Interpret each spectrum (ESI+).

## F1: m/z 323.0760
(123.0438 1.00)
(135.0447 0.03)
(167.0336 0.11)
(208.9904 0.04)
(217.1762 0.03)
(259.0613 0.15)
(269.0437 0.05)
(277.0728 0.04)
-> C15H15O8+; most likely C15H14O8 as [M+H]+. No structure assigned. (p = 0.99). Retention 253 s.
Peaks:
- 269.0437 C15H9O5+ loss of 3 H2O
- 167.0336 C8H7O4+
- 123.0438 C7H7O2+

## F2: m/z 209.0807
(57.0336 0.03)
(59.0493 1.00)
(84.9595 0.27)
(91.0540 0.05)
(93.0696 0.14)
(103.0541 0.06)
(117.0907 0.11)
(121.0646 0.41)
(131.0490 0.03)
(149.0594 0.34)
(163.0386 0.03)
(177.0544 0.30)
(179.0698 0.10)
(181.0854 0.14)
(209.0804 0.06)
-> The ion is C11H13O4+. (p = 1.00). Retention 237 s.
Peaks:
- 209.0804 C11H13O4+ (precursor)
- 181.0854 C10H13O3+ loss of CO
- 179.0698 C10H11O3+ loss of CH2O
- 177.0544 C10H9O3+ loss of CH4O
- 149.0594 C9H9O2+ loss of C2H4O2
- 121.0646 C8H9O+ loss of C3H4O3
- 103.0541 C8H7+
- 93.0696 C7H9+
- 91.0540 C7H7+
- 59.0493 C3H7O+

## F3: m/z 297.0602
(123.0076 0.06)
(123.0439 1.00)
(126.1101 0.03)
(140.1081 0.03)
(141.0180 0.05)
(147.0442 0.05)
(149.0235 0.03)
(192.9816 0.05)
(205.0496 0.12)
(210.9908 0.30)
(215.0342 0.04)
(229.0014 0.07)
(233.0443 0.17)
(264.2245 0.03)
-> The ion is C13H13O8+. (p = 0.97). Retention 270 s.
Peaks:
- 233.0443 C12H9O5+ loss of CH2O2 + H2O
- 215.0342 C12H7O4+ loss of CH6O4
- 205.0496 C11H9O4+ loss of C2H4O4
- 147.0442 C9H7O2+
- 141.0180 C6H5O4+
- 123.0439 C7H7O2+

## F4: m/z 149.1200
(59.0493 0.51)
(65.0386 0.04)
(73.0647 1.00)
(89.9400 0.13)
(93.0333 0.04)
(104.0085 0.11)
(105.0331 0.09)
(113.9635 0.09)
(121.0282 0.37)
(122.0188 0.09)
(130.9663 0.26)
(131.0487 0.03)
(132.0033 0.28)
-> Unassigned. Retention 235 s.

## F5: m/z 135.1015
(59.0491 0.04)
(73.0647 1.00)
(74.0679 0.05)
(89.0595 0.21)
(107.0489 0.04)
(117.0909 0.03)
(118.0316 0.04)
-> The ion is C6H15O3+. Likely class: Organooxygen compounds. (p = 1.00). Retention 257 s.
Peaks:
- 89.0595 C4H9O2+ loss of C2H6O
- 73.0647 C4H9O+ loss of C2H6O2

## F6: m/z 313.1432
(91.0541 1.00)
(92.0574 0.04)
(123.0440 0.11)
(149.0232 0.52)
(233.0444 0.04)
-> Benzyl butyl phthalate, CCCCOC(=O)c1ccccc1C(=O)OCc1ccccc1 or a close isomer (C19H20O4, [M+H]+). Likely class: Benzene and substituted derivatives. (p = 0.93). Retention 262 s.
Peaks:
- 149.0232 C8H5O3+
- 123.0440 C7H7O2+
- 91.0541 C7H7+
Structure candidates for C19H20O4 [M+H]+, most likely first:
- Benzyl butyl phthalate, CCCCOC(=O)c1ccccc1C(=O)OCc1ccccc1, p=93%
- something else, p=7%

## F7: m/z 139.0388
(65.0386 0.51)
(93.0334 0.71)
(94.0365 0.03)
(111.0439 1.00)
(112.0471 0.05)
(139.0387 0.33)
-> The ion is C7H7O3+. (p = 1.00). Retention 324 s.
Peaks:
- 139.0387 C7H7O3+ (precursor)
- 111.0439 C6H7O2+ loss of CO
- 93.0334 C6H5O+ loss of CH2O2
- 65.0386 C5H5+ loss of C2H2O3

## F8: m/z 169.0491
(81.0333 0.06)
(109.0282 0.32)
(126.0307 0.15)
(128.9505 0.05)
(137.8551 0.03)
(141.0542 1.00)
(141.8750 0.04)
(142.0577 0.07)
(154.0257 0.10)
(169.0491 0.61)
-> C8H9O4+; most likely C8H8O4 as [M+H]+. No structure assigned. (p = 0.82). Retention 289 s.
Peaks:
- 169.0491 C8H9O4+ (precursor)
- 141.0542 C7H9O3+ loss of CO
- 126.0307 C6H6O3+•
- 109.0282 C6H5O2+ loss of C2H4O2
- 81.0333 C5H5O+ loss of C3H4O3
Structure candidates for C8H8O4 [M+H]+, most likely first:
- 2,6-Dimethoxyquinone, COC1=CC(=O)C=C(OC)C1=O, p=30%
- 2,5-Dimethoxy-1,4-benzoquinone, COC1=CC(=O)C(OC)=CC1=O, p=17%
- 4,5-dimethoxycyclohexa-3,5-diene-1,2-dione, COC1=CC(=O)C(=O)C=C1OC, p=9%
- 3,5-dimethoxycyclohexa-3,5-diene-1,2-dione, COC1=CC(=O)C(=O)C(OC)=C1, p=5%
- something else, p=39%

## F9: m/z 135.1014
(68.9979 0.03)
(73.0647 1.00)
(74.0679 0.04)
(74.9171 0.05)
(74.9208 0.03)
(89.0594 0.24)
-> The ion is C6H15O3+. Another ion of the same compound would help confirm this. (p = 0.97). Retention 268 s.
Peaks:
- 89.0594 C4H9O2+ loss of C2H6O
- 73.0647 C4H9O+ loss of C2H6O2

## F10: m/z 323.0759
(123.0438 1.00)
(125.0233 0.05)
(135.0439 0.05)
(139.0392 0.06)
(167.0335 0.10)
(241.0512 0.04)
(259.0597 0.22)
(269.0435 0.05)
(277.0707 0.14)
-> C15H15O8+; most likely C15H14O8 as [M+H]+. No structure assigned. (p = 0.98). Retention 243 s.
Peaks:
- 277.0707 C14H13O6+ loss of CH2O2
- 269.0435 C15H9O5+ loss of 3 H2O
- 259.0597 C14H11O5+ loss of CH2O2 + H2O
- 167.0335 C8H7O4+
- 139.0392 C7H7O3+
- 135.0439 C8H7O2+
- 125.0233 C6H5O3+
- 123.0438 C7H7O2+

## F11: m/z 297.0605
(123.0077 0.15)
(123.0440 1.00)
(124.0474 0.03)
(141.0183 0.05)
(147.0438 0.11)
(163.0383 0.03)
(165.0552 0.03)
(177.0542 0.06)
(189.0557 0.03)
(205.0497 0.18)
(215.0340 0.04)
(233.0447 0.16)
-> The ion is C13H13O8+. (p = 0.97). Retention 249 s.
Peaks:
- 233.0447 C12H9O5+ loss of CH2O2 + H2O
- 215.0340 C12H7O4+ loss of CH6O4
- 205.0497 C11H9O4+ loss of C2H4O4
- 177.0542 C10H9O3+
- 147.0438 C9H7O2+
- 141.0183 C6H5O4+
- 123.0440 C7H7O2+

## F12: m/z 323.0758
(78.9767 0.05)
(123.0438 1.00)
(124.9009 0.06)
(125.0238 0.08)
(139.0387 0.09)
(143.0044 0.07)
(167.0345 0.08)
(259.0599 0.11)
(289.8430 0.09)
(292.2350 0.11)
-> C15H15O8+; most likely C15H14O8 as [M+H]+. No structure assigned. (p = 0.96). Retention 264 s.
Peaks:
- 259.0599 C14H11O5+ loss of CH2O2 + H2O
- 167.0345 C8H7O4+
- 139.0387 C7H7O3+
- 125.0238 C6H5O3+
- 123.0438 C7H7O2+

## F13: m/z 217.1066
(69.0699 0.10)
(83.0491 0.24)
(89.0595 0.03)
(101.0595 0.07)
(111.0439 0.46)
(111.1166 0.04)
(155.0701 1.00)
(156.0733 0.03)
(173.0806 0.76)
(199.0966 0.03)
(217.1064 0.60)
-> The ion is C10H17O5+. (p = 0.99). Retention 269 s.
Peaks:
- 217.1064 C10H17O5+ (precursor)
- 173.0806 C8H13O4+ loss of C2H4O
- 155.0701 C8H11O3+ loss of C2H6O2
- 111.0439 C6H7O2+
- 101.0595 C5H9O2+
- 83.0491 C5H7O+
- 69.0699 C5H9+

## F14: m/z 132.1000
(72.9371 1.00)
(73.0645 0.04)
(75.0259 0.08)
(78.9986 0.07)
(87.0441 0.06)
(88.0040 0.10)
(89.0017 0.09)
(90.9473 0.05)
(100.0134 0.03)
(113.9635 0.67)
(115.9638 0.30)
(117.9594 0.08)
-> Not annotated. Retention 248 s.

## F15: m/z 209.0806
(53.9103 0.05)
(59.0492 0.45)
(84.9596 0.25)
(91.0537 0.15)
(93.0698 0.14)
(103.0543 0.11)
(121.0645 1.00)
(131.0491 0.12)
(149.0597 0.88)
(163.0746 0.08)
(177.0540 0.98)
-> The ion is C11H13O4+. (p = 1.00). Retention 269 s.
Peaks:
- 177.0540 C10H9O3+ loss of CH4O
- 163.0746 C10H11O2+ loss of CH2O2
- 149.0597 C9H9O2+ loss of C2H4O2
- 131.0491 C9H7O+ loss of C2H6O3
- 121.0645 C8H9O+ loss of C3H4O3
- 103.0543 C8H7+
- 93.0698 C7H9+
- 91.0537 C7H7+
- 59.0492 C3H7O+

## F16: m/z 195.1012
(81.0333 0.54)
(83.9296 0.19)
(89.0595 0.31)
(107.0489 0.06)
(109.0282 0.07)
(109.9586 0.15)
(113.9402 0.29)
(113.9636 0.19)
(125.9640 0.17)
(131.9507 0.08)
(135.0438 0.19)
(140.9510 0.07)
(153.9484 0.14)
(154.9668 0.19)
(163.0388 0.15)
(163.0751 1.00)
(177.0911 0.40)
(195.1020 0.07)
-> C11H15O3+; most likely C11H14O3 as [M+H]+. No structure assigned. (p = 0.91). Retention 302 s.
Peaks:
- 195.1020 C11H15O3+ (precursor)
- 177.0911 C11H13O2+ loss of H2O
- 163.0751 C10H11O2+ loss of CH4O
- 135.0438 C8H7O2+ loss of C3H8O
- 109.0282 C6H5O2+ loss of C5H10O
- 107.0489 C7H7O+ loss of C4H8O2
- 81.0333 C5H5O+

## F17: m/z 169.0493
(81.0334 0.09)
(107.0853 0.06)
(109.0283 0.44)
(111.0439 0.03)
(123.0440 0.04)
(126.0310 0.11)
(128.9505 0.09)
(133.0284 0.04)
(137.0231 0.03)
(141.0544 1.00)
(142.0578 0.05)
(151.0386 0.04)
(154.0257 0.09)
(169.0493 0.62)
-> C8H9O4+; most likely C8H8O4 as [M+H]+. No structure assigned. (p = 0.82). Retention 271 s.
Peaks:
- 169.0493 C8H9O4+ (precursor)
- 141.0544 C7H9O3+ loss of CO
- 126.0310 C6H6O3+•
- 123.0440 C7H7O2+ loss of CH2O2
- 109.0283 C6H5O2+ loss of C2H4O2
- 81.0334 C5H5O+ loss of C3H4O3
Structure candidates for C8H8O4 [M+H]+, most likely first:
- 2,6-Dimethoxyquinone, COC1=CC(=O)C=C(OC)C1=O, p=30%
- 2,5-Dimethoxy-1,4-benzoquinone, COC1=CC(=O)C(OC)=CC1=O, p=17%
- 4,5-dimethoxycyclohexa-3,5-diene-1,2-dione, COC1=CC(=O)C(=O)C=C1OC, p=9%
- 3,5-dimethoxycyclohexa-3,5-diene-1,2-dione, COC1=CC(=O)C(=O)C(OC)=C1, p=5%
- something else, p=39%

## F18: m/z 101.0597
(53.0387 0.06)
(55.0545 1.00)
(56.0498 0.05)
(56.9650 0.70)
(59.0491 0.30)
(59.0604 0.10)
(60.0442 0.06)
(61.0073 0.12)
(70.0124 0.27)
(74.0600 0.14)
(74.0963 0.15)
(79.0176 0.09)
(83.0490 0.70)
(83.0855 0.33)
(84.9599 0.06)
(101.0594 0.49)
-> C5H9O2+; most likely C5H8O2 as [M+H]+. No structure assigned. (p = 0.96). Retention 275 s.
Peaks:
- 101.0594 C5H9O2+ (precursor)
- 83.0490 C5H7O+ loss of H2O
- 59.0491 C3H7O+ loss of C2H2O
- 55.0545 C4H7+ loss of CH2O2
- 53.0387 C4H5+ loss of CH4O2
Structure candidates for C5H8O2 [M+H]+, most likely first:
- Acetylacetone, CC(=O)CC(C)=O, p=18%
- 3,3-Dimethylacrylic acid, CC(C)=CC(=O)O, p=6%
- Glutaraldehyde, O=CCCCC=O, p=5%
- Gamma-Valerolactone, CC1CCC(=O)O1, p=5%
- 4-Oxopentanal, CC(=O)CCC=O, p=4%
- something else, p=62%

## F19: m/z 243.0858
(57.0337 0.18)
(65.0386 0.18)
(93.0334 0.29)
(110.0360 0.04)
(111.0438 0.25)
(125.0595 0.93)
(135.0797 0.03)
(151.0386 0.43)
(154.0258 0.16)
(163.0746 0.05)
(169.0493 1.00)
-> C11H15O6+; most likely C11H14O6 as [M+H]+. No structure assigned. Likely class: Benzene and substituted derivatives. (p = 1.00). Retention 319 s.
Peaks:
- 169.0493 C8H9O4+ loss of C3H6O2
- 163.0746 C10H11O2+ loss of CH4O4
- 154.0258 C7H6O4+•
- 151.0386 C8H7O3+ loss of C3H8O3
- 125.0595 C7H9O2+
- 111.0438 C6H7O2+
- 93.0334 C6H5O+
- 65.0386 C5H5+
- 57.0337 C3H5O+
Structure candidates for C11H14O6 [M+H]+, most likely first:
- 4-(1,3-dihydroxypropan-2-yloxy)-3-methoxybenzoic acid, COc1cc(C(=O)O)ccc1OC(CO)CO, p=6%
- 4-(2,3-dihydroxypropoxy)-3-methoxybenzoic acid, COc1cc(C(=O)O)ccc1OCC(O)CO, p=4%
- something else, p=90%

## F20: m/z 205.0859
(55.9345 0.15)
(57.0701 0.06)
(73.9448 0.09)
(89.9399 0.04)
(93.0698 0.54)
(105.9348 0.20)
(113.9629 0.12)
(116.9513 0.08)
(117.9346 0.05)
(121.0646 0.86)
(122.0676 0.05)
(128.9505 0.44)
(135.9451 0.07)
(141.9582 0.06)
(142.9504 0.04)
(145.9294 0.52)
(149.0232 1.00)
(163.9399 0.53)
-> The ion is C12H13O3+. (p = 0.94). Retention 230 s.
Peaks:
- 149.0232 C8H5O3+ loss of C4H8
- 121.0646 C8H9O+ loss of C4H4O2
- 93.0698 C7H9+
- 57.0701 C4H9+
Structure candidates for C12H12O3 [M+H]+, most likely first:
- 7-Ethoxy-4-methylcoumarin, CCOc1ccc2c(C)cc(=O)oc2c1, p=21%
- something else, p=79%

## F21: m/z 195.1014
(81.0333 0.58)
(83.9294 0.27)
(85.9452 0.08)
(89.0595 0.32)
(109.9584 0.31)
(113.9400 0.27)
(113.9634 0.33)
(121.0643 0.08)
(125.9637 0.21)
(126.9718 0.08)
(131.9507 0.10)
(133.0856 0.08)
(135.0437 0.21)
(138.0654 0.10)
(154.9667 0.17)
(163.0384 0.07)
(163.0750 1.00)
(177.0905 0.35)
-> C11H15O3+; most likely C11H14O3 as [M+H]+. No structure assigned. (p = 0.92). Retention 287 s.
Peaks:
- 177.0905 C11H13O2+ loss of H2O
- 163.0750 C10H11O2+ loss of CH4O
- 135.0437 C8H7O2+ loss of C3H8O
- 121.0643 C8H9O+ loss of C3H6O2
- 81.0333 C5H5O+

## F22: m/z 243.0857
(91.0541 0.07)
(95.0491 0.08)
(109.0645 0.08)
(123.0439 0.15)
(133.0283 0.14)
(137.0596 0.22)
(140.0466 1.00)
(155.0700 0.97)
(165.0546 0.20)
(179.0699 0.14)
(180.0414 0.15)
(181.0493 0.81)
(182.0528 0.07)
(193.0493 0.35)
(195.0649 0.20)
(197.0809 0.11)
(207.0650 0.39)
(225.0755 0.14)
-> C11H15O6+; most likely C11H14O6 as [M+H]+. No structure assigned. Likely class: Organooxygen compounds. (p = 0.99). Retention 224 s.
Peaks:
- 225.0755 C11H13O5+ loss of H2O
- 207.0650 C11H11O4+ loss of 2 H2O
- 197.0809 C10H13O4+ loss of CH2O2
- 195.0649 C10H11O4+ loss of CH4O2
- 193.0493 C10H9O4+ loss of CH6O2
- 181.0493 C9H9O4+ loss of C2H6O2
- 180.0414 C9H8O4+•
- 179.0699 C10H11O3+ loss of CH2O2 + H2O
- 165.0546 C9H9O3+ loss of C2H6O3
- 155.0700 C8H11O3+ loss of C3H4O3
- 140.0466 C7H8O3+•
- 137.0596 C8H9O2+
- 133.0283 C8H5O2+
- 123.0439 C7H7O2+
- 109.0645 C7H9O+
- 95.0491 C6H7O+
- 91.0541 C7H7+
Structure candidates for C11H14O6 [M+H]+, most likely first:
- 2,3-dihydroxy-1-(4-hydroxy-3,5-dimethoxyphenyl)propan-1-one, COc1cc(C(=O)C(O)CO)cc(OC)c1O, p=48%
- methyl 2-hydroxy-2-(4-hydroxy-3,5-dimethoxyphenyl)acetate, COC(=O)C(O)c1cc(OC)c(O)c(OC)c1, p=4%
- something else, p=48%

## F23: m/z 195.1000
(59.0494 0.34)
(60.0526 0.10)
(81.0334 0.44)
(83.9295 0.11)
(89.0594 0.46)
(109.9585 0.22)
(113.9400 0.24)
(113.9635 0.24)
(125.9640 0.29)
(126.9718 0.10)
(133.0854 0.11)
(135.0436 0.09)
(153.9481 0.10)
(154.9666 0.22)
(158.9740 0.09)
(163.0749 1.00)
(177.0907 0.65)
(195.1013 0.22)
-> C11H15O3+; most likely C11H14O3 as [M+H]+. No structure assigned. (p = 0.90). Retention 260 s.
Peaks:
- 195.1013 C11H15O3+ (precursor)
- 177.0907 C11H13O2+ loss of H2O
- 163.0749 C10H11O2+ loss of CH4O
- 135.0436 C8H7O2+ loss of C3H8O
- 81.0334 C5H5O+
- 59.0494 C3H7O+

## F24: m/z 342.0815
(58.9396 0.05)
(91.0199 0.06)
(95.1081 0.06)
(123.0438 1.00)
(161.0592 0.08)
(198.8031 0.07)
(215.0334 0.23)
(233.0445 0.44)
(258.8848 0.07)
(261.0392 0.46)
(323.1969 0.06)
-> Tentative composition C14H16NO9+. (p = 0.58). Retention 290 s.
Peaks:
- 261.0392 C13H9O6+ loss of CH7NO3
- 233.0445 C12H9O5+
- 215.0334 C12H7O4+
- 161.0592 C10H9O2+
- 123.0438 C7H7O2+

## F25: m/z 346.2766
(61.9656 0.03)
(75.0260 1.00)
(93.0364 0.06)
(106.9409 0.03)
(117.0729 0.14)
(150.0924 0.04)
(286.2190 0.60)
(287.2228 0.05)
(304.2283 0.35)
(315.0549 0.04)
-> Not annotated. Retention 316 s.

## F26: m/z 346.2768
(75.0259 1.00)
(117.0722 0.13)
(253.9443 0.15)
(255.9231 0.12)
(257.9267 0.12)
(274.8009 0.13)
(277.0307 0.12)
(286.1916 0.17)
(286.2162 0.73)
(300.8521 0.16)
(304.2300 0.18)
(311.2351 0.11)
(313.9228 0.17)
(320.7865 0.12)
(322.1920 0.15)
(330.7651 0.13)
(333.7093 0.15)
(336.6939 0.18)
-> No annotation. Retention 272 s.

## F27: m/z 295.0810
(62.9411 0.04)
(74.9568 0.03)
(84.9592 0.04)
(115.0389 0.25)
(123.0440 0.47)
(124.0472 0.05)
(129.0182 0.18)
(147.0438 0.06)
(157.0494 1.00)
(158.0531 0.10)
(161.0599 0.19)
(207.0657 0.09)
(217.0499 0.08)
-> The ion is C14H15O7+. (p = 0.99). Retention 304 s.
Peaks:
- 217.0499 C12H9O4+ loss of C2H6O3
- 207.0657 C11H11O4+ loss of C3H4O3
- 161.0599 C10H9O2+
- 157.0494 C7H9O4+
- 147.0438 C9H7O2+
- 129.0182 C5H5O4+
- 123.0440 C7H7O2+
- 115.0389 C5H7O3+

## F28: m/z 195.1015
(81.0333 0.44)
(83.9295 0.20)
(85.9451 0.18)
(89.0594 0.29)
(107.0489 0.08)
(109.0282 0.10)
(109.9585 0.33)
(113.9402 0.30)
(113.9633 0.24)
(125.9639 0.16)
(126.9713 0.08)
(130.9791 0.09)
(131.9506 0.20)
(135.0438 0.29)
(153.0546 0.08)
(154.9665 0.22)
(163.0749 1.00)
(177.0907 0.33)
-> C11H15O3+; most likely C11H14O3 as [M+H]+. No structure assigned. (p = 0.91). Retention 313 s.
Peaks:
- 177.0907 C11H13O2+ loss of H2O
- 163.0749 C10H11O2+ loss of CH4O
- 153.0546 C8H9O3+ loss of C3H6
- 135.0438 C8H7O2+ loss of C3H8O
- 109.0282 C6H5O2+ loss of C5H10O
- 107.0489 C7H7O+ loss of C4H8O2
- 81.0333 C5H5O+

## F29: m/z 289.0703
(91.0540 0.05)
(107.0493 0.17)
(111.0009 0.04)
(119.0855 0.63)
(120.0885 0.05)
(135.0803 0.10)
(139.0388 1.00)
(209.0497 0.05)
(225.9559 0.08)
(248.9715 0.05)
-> C15H13O6+; most likely C15H12O6 as [M+H]+. No structure assigned. (p = 0.88). Retention 257 s.
Peaks:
- 139.0388 C7H7O3+
- 107.0493 C7H7O+
- 91.0540 C7H7+

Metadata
The study covers: Bacteria, Fungi
MS platform: Q Exactive Plus
Sample metadata: extract: 50% methanol soak; material: wood shavings extract; method: reverse phase LC-MS/MS, Q Exactive Plus
Study: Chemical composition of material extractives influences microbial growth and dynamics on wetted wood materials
Tags: metabolomics, built environment, wood
Repository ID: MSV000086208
